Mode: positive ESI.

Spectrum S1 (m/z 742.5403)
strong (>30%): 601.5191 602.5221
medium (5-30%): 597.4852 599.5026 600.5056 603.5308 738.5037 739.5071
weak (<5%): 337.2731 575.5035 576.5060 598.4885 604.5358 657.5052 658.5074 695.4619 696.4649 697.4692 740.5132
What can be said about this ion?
Composition C41H77NO8P+; not identified further. Likely class: Glycerophospholipids. Retention 11.4 min.

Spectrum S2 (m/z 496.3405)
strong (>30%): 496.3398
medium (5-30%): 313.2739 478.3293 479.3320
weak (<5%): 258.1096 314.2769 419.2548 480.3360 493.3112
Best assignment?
Composition C24H51NO7P+; not identified further. Retention 6.8 min.

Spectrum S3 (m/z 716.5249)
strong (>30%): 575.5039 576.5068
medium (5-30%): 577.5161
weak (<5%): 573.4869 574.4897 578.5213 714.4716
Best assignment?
Composition C39H75NO8P+; not identified further. Likely class: Glycerophospholipids. Retention 9.6 min.

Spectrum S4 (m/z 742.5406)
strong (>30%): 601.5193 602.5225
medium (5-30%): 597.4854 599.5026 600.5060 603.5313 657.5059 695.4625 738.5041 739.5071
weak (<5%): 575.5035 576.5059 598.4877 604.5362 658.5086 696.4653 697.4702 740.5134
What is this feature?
Composition C41H77NO8P+; not identified further. Likely class: Glycerophospholipids. Retention 11.4 min.

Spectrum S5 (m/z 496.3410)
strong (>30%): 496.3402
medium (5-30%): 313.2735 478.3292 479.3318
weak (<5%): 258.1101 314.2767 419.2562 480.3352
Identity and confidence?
Composition C24H51NO7P+; not identified further. Retention 6.8 min.

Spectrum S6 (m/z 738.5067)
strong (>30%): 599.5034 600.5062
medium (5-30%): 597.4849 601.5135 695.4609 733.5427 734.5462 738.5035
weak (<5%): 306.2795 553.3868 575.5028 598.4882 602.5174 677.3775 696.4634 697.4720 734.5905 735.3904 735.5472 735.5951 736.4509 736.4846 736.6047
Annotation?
[M+Na]+ of PE 34:2, C39H74NO8P. Another ion of the same compound would help confirm this. Retention 9.6 min.

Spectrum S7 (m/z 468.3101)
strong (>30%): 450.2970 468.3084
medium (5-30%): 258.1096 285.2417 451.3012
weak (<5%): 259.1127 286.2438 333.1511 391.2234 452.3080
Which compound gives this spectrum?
Composition C22H47NO7P+; not identified further. Retention 6.0 min.

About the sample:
Source: Fungus (unidentified, possibly Aspergillus)
Setting: brine lake
Keywords: Aspergillus
